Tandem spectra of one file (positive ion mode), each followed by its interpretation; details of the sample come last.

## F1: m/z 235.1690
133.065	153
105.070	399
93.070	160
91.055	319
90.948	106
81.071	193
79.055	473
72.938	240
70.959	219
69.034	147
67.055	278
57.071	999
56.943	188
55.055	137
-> Likely formula C15H22O2 ([M+H]+, ion C15H23O2+). Confidence 1.00. Retention 9.8 min.
Possible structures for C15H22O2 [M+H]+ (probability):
  3,5-Ditert-butyl-4-hydroxybenzaldehyde, CC(C)(C)c1cc(C=O)cc(C(C)(C)C)c1O 14%
  none of these 86%
Assigned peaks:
  133.065: C9H9O+
  105.070: C8H9+
  93.070: C7H9+
  91.055: C7H7+
  81.071: C6H9+
  79.055: C6H7+
  69.034: C4H5O+
  67.055: C5H7+
  57.071: C4H9+
  55.055: C4H7+

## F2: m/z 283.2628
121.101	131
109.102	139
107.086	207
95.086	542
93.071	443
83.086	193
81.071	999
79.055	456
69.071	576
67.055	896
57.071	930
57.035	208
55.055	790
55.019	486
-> The ion is C18H35O2+. Confidence 1.00. Retention 10.9 min.
Assigned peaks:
  121.101: C9H13+
  109.102: C8H13+
  107.086: C8H11+
  95.086: C7H11+
  93.071: C7H9+
  83.086: C6H11+
  81.071: C6H9+
  79.055: C6H7+
  69.071: C5H9+
  67.055: C5H7+
  57.071: C4H9+
  57.035: C3H5O+
  55.055: C4H7+
  55.019: C3H3O+

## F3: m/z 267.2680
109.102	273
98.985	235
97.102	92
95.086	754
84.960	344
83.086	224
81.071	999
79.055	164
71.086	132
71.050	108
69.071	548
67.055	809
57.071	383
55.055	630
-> The ion is C18H35O+. Confidence 1.00. Retention 10.1 min.
Assigned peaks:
  109.102: C8H13+
  97.102: C7H13+
  95.086: C7H11+
  83.086: C6H11+
  81.071: C6H9+
  79.055: C6H7+
  71.086: C5H11+
  71.050: C4H7O+
  69.071: C5H9+
  67.055: C5H7+
  57.071: C4H9+
  55.055: C4H7+

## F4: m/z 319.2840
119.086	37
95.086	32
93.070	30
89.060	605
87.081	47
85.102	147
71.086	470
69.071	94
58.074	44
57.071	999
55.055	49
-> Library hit: Triethylene Glycol Monododecyl Ether; C18H38O4; [M+H]+; CCCCCCCCCCCCOCCOCCOCCO. The spectrum does not place double bonds or branches. Retention 10.9 min.
Assigned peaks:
  85.102: C6H13+
  71.086: C5H11+
  69.071: C5H9+
  57.071: C4H9+

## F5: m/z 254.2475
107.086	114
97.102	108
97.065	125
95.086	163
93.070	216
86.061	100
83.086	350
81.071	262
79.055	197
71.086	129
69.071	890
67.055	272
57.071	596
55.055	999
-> The ion is C16H32NO+. Confidence 1.00. Retention 11.1 min.
Assigned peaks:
  107.086: C8H11+
  97.102: C7H13+
  97.065: C6H9O+
  95.086: C7H11+
  93.070: C7H9+
  86.061: C4H8NO+
  83.086: C6H11+
  81.071: C6H9+
  79.055: C6H7+
  71.086: C5H11+
  69.071: C5H9+
  67.055: C5H7+
  57.071: C4H9+
  55.055: C4H7+

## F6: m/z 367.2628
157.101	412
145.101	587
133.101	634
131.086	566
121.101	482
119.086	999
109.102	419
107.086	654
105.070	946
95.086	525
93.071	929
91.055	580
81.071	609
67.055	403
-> The ion is C25H35O2+. Confidence 0.99. Retention 10.8 min.
Possible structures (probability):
  CC(C=O)=CC=CC=C(C)C=CC=C(C)C=CC1C(C)=CC(O)CC1(C)C as [M+H]+ 19%
  CC(C=O)=CC=CC=C(C)C=CC=C(C)C=CC1(O)C(C)(C)CCCC1(C)O as [M+H-H2O]+ 8%
  none of these 73%
Assigned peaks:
  133.101: C10H13+
  131.086: C10H11+
  121.101: C9H13+
  119.086: C9H11+
  109.102: C8H13+
  107.086: C8H11+
  105.070: C8H9+
  95.086: C7H11+
  93.071: C7H9+
  91.055: C7H7+
  81.071: C6H9+
  67.055: C5H7+

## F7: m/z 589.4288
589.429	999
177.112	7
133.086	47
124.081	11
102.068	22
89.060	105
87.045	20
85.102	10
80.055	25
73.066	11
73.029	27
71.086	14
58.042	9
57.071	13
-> Likely formula C30H62O9 ([M+Na]+, ion C30H62NaO9+). Another ion of the same compound would help confirm this. Confidence 0.91. Retention 11.4 min.
Assigned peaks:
  589.429: precursor
  177.112: C8H17O4+
  133.086: C6H13O3+
  89.060: C4H9O2+
  87.045: C4H7O2+
  85.102: C6H13+
  73.066: C4H9O+
  73.029: C3H5O2+
  71.086: C5H11+
  57.071: C4H9+

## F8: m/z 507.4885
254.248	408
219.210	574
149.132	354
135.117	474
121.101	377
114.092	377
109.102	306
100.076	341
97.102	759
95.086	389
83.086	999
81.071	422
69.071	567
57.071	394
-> The ion is C32H63N2O2+. Confidence 0.92. Retention 11.2 min.
Assigned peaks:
  149.132: C11H17+
  135.117: C10H15+
  121.101: C9H13+
  114.092: C6H12NO+
  109.102: C8H13+
  100.076: C5H10NO+
  97.102: C7H13+
  95.086: C7H11+
  83.086: C6H11+
  81.071: C6H9+
  69.071: C5H9+
  57.071: C4H9+

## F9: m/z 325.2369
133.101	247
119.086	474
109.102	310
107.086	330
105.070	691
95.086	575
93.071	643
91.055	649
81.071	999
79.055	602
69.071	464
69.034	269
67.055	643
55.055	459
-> Likely formula C19H32O4 ([M+H]+, ion C19H33O4+). Confidence 0.85. Retention 9.9 min.
Assigned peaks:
  133.101: C10H13+
  119.086: C9H11+
  109.102: C8H13+
  107.086: C8H11+
  105.070: C8H9+
  95.086: C7H11+
  93.071: C7H9+
  91.055: C7H7+
  81.071: C6H9+
  79.055: C6H7+
  69.071: C5H9+
  69.034: C4H5O+
  67.055: C5H7+
  55.055: C4H7+

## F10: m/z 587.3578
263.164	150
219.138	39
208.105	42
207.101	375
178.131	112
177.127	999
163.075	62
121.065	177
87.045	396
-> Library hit: Cc1cc(CCC(=O)OCCOCCOCCOC(=O)CCc2cc(C)c(O)c(C(C)(C)C)c2)cc(C(C)(C)C)c1O; C34H50O8; [M+H]+. Retention 10.4 min.
Assigned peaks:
  121.065: C8H9O+
  87.045: C4H7O2+

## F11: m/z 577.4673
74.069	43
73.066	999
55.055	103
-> The ion is C32H65O8+. Confidence 0.92. Retention 10.5 min.
Assigned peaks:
  73.066: C4H9O+
  55.055: C4H7+

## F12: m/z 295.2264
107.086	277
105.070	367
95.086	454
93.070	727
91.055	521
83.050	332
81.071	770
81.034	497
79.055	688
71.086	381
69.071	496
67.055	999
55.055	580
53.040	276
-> Likely formula C18H30O3 ([M+H]+, ion C18H31O3+). Confidence 0.73. Retention 10.6 min.
Assigned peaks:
  107.086: C8H11+
  105.070: C8H9+
  95.086: C7H11+
  93.070: C7H9+
  91.055: C7H7+
  83.050: C5H7O+
  81.071: C6H9+
  81.034: C5H5O+
  79.055: C6H7+
  71.086: C5H11+
  69.071: C5H9+
  67.055: C5H7+
  55.055: C4H7+
  53.040: C4H5+

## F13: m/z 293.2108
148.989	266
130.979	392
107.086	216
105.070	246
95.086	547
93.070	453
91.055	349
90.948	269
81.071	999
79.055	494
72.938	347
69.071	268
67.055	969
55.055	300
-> The ion is C18H29O3+. Confidence 1.00. Retention 9.7 min.
Assigned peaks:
  107.086: C8H11+
  105.070: C8H9+
  95.086: C7H11+
  93.070: C7H9+
  91.055: C7H7+
  81.071: C6H9+
  79.055: C6H7+
  69.071: C5H9+
  67.055: C5H7+
  55.055: C4H7+

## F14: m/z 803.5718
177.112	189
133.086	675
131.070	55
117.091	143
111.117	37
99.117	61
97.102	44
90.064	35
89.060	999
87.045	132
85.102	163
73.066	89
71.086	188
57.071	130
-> The ion is C40H83O15+. Class: Organooxygen compounds. Confidence 0.92. Retention 10.0 min.
Assigned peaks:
  133.086: C6H13O3+
  131.070: C6H11O3+
  117.091: C6H13O2+
  99.117: C7H15+
  97.102: C7H13+
  89.060: C4H9O2+
  87.045: C4H7O2+
  85.102: C6H13+
  73.066: C4H9O+
  71.086: C5H11+
  57.071: C4H9+

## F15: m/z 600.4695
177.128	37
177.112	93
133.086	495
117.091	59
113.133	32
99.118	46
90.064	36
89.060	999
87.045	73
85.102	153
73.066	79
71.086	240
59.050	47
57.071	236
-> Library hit: Polidocanol; C30H62O10; [M+NH4]+; CCCCCCCCCCCCOCCOCCOCCOCCOCCOCCOCCOCCOCCO. Chain, branch and double-bond positions are not determined. Retention 10.5 min.
Assigned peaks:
  133.086: C6H13O3+
  117.091: C6H13O2+
  113.133: C8H17+
  99.118: C7H15+
  89.060: C4H9O2+
  87.045: C4H7O2+
  85.102: C6H13+
  73.066: C4H9O+
  71.086: C5H11+
  57.071: C4H9+

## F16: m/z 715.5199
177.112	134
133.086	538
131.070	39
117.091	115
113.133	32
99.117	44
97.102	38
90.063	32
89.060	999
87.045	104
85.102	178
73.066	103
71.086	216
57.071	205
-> The ion is C36H75O13+. Confidence 0.97. Retention 10.1 min.
Assigned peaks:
  133.086: C6H13O3+
  117.091: C6H13O2+
  99.117: C7H15+
  89.060: C4H9O2+
  87.045: C4H7O2+
  85.102: C6H13+
  73.066: C4H9O+
  71.086: C5H11+
  57.071: C4H9+

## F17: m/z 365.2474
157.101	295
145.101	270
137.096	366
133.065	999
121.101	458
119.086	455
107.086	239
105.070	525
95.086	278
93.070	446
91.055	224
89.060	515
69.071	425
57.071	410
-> Likely formula C25H32O2 ([M+H]+, ion C25H33O2+). Confidence 0.91. Retention 10.9 min.
Possible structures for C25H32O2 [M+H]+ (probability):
  CC(C=O)=CC=CC=C(C)C=CC=C(C)C=CC1=C(C)C(=O)CCC1(C)C (in silico) 9%
  CC(C=CC1=C(O)CCCC1(C)C)=CC=CC(C)=Cc1ccc(O)c(C)c1 4%
  none of these 87%
Assigned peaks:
  157.101: C12H13+
  137.096: C9H13O+
  133.065: C9H9O+
  121.101: C9H13+
  119.086: C9H11+
  107.086: C8H11+
  105.070: C8H9+
  95.086: C7H11+
  93.070: C7H9+
  91.055: C7H7+
  69.071: C5H9+
  57.071: C4H9+

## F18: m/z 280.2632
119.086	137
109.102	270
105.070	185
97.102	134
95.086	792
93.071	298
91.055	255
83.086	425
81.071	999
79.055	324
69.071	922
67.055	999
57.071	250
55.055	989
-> The ion is C18H34NO+. Confidence 1.00. Retention 11.4 min.
Assigned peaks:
  119.086: C9H11+
  109.102: C8H13+
  105.070: C8H9+
  97.102: C7H13+
  95.086: C7H11+
  93.071: C7H9+
  91.055: C7H7+
  83.086: C6H11+
  81.071: C6H9+
  79.055: C6H7+
  69.071: C5H9+
  67.055: C5H7+
  57.071: C4H9+
  55.055: C4H7+

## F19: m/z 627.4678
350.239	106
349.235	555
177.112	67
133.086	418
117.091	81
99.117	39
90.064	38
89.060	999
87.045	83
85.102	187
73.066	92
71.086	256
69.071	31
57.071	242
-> Likely formula C32H66O11 ([M+H]+, ion C32H67O11+). Confidence 0.95. Retention 10.2 min.
Possible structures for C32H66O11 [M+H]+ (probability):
  CCCCCCCCCCCCOCCOCCOCCOCCOCCOCCOCCOCCOCCOCCO 50%
  CC(C)CC(C)CC(CC(C)C)OCCOCCOCCOCCOCCOCCOCCOCCOCCOCCO 5%
  none of these 45%
Assigned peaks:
  133.086: C6H13O3+
  117.091: C6H13O2+
  89.060: C4H9O2+
  87.045: C4H7O2+
  85.102: C6H13+
  73.066: C4H9O+
  71.086: C5H11+
  57.071: C4H9+

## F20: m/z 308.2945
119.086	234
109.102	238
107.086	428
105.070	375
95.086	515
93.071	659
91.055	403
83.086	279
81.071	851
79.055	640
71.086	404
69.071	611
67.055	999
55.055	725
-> The ion is C20H38NO+. Confidence 0.99. Retention 10.0 min.
Assigned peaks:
  119.086: C9H11+
  109.102: C8H13+
  107.086: C8H11+
  105.070: C8H9+
  95.086: C7H11+
  93.071: C7H9+
  91.055: C7H7+
  83.086: C6H11+
  81.071: C6H9+
  79.055: C6H7+
  71.086: C5H11+
  69.071: C5H9+
  67.055: C5H7+
  55.055: C4H7+

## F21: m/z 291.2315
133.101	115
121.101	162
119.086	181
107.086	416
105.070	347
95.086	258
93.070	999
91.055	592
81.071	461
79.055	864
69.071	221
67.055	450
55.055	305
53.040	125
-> The ion is C19H31O2+. Confidence 1.00. Retention 10.3 min.
Assigned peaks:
  133.101: C10H13+
  121.101: C9H13+
  119.086: C9H11+
  107.086: C8H11+
  105.070: C8H9+
  95.086: C7H11+
  93.070: C7H9+
  91.055: C7H7+
  81.071: C6H9+
  79.055: C6H7+
  69.071: C5H9+
  67.055: C5H7+
  55.055: C4H7+
  53.040: C4H5+

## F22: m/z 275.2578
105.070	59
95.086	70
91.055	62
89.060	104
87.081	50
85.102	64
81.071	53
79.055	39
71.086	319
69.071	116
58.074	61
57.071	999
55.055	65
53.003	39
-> Likely formula C16H34O3 ([M+H]+, ion C16H35O3+). Confidence 0.96. Retention 11.1 min.
Possible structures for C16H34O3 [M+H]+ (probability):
  2-(2-dodecoxyethoxy)ethanol, CCCCCCCCCCCCOCCOCCO 30%
  2-[2-(10-methylundecoxy)ethoxy]ethanol, CC(C)CCCCCCCCCOCCOCCO 4%
  3-dodecoxy-2-methoxypropan-1-ol, CCCCCCCCCCCCOCC(CO)OC 3%
  none of these 63%
Assigned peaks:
  95.086: C7H11+
  87.081: C5H11O+
  85.102: C6H13+
  81.071: C6H9+
  71.086: C5H11+
  69.071: C5H9+
  57.071: C4H9+
  55.055: C4H7+

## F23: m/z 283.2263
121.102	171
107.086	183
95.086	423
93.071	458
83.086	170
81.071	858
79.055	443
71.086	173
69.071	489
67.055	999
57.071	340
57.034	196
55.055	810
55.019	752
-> The ion is C17H31O3+. Confidence 1.00. Retention 10.7 min.
Assigned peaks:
  121.102: C9H13+
  107.086: C8H11+
  95.086: C7H11+
  93.071: C7H9+
  83.086: C6H11+
  81.071: C6H9+
  79.055: C6H7+
  71.086: C5H11+
  69.071: C5H9+
  67.055: C5H7+
  57.071: C4H9+
  57.034: C3H5O+
  55.055: C4H7+
  55.019: C3H3O+

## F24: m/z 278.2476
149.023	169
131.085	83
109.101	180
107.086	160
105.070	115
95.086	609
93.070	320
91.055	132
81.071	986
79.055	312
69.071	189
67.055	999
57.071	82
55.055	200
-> The ion is C18H32NO+. Confidence 0.98. Retention 11.1 min.
Assigned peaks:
  131.085: C10H11+
  109.101: C8H13+
  107.086: C8H11+
  105.070: C8H9+
  95.086: C7H11+
  93.070: C7H9+
  91.055: C7H7+
  81.071: C6H9+
  79.055: C6H7+
  69.071: C5H9+
  67.055: C5H7+
  57.071: C4H9+
  55.055: C4H7+

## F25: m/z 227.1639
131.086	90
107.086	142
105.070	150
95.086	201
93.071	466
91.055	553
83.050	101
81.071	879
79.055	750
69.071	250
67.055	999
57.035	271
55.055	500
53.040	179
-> Likely formula C13H22O3 ([M+H]+, ion C13H23O3+). Confidence 0.96. Retention 9.7 min.
Assigned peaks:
  131.086: C10H11+ (loss of C3H12O3)
  107.086: C8H11+
  105.070: C8H9+
  95.086: C7H11+
  93.071: C7H9+
  91.055: C7H7+
  83.050: C5H7O+
  81.071: C6H9+
  79.055: C6H7+
  69.071: C5H9+
  67.055: C5H7+
  57.035: C3H5O+
  55.055: C4H7+
  53.040: C4H5+

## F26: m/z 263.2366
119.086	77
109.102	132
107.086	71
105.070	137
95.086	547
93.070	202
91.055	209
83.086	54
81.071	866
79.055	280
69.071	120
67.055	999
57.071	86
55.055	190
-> The ion is C18H31O+. Confidence 1.00. Retention 11.5 min.
Assigned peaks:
  119.086: C9H11+
  109.102: C8H13+
  107.086: C8H11+
  105.070: C8H9+
  95.086: C7H11+
  93.070: C7H9+
  91.055: C7H7+
  83.086: C6H11+
  81.071: C6H9+
  79.055: C6H7+
  69.071: C5H9+
  67.055: C5H7+
  57.071: C4H9+
  55.055: C4H7+

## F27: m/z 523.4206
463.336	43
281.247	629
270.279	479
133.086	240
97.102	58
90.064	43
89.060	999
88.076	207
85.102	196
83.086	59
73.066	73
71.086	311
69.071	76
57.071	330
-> Likely formula C28H58O8 ([M+H]+, ion C28H59O8+). Class: Organooxygen compounds. Confidence 0.93. Retention 11.4 min.
Possible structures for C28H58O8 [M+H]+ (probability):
  CCCCCCCCCCCCCCOCCOCCOCCOCCOCCOCCOCCO 48%
  CCCCCCCCCCCC(C)COCCOCCOCCOCCOCCOCCOCCO (in silico) 3%
  none of these 49%
Assigned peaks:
  97.102: C7H13+
  85.102: C6H13+
  83.086: C6H11+
  73.066: C4H9O+
  71.086: C5H11+
  69.071: C5H9+
  57.071: C4H9+

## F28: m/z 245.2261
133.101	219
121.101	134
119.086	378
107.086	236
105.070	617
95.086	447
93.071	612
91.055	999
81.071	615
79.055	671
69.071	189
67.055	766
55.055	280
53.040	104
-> The ion is C18H29+. Confidence 1.00. Retention 11.6 min.
Assigned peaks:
  133.101: C10H13+
  121.101: C9H13+
  119.086: C9H11+
  107.086: C8H11+
  105.070: C8H9+
  95.086: C7H11+
  93.071: C7H9+
  91.055: C7H7+
  81.071: C6H9+
  79.055: C6H7+
  69.071: C5H9+
  67.055: C5H7+
  55.055: C4H7+
  53.040: C4H5+

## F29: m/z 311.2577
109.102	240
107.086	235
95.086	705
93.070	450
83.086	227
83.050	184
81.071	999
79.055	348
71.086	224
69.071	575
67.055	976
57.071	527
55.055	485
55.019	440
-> The ion is C19H35O3+. Confidence 1.00. Retention 11.6 min.
Assigned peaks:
  109.102: C8H13+
  107.086: C8H11+
  95.086: C7H11+
  93.070: C7H9+
  83.086: C6H11+
  83.050: C5H7O+
  81.071: C6H9+
  79.055: C6H7+
  71.086: C5H11+
  69.071: C5H9+
  67.055: C5H7+
  57.071: C4H9+
  55.055: C4H7+
  55.019: C3H3O+

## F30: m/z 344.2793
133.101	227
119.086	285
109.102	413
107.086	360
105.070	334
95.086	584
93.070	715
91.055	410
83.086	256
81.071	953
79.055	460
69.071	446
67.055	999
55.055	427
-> Likely formula C19H34O4 ([M+NH4]+, ion C19H38NO4+). Confidence 0.94. Retention 10.2 min.
Assigned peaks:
  133.101: C10H13+
  119.086: C9H11+
  109.102: C8H13+
  107.086: C8H11+
  105.070: C8H9+
  95.086: C7H11+
  93.070: C7H9+
  91.055: C7H7+
  83.086: C6H11+
  81.071: C6H9+
  79.055: C6H7+
  69.071: C5H9+
  67.055: C5H7+
  55.055: C4H7+

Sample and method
Source: Desmonostoc muscorum
Instrument: Q Exactive Focus
Study design: Solid-phase extraction fractions of increasing polarity (n-hexane, ethyl acetate, methanol) from the cyanobacterium Desmonostoc muscorum LEGE 12446 were analysed by LC-MS/MS for natural products.
Preparation in this study: SPE fractionation with n-hexane, ethyl acetate and methanol; analysed on a Q Exactive Focus.
Method: Q Exactive Focus
Strain: LEGE 12446
Material: cyanobacterial biomass extract
Project: Desmonostoc muscorum LEGE 12446
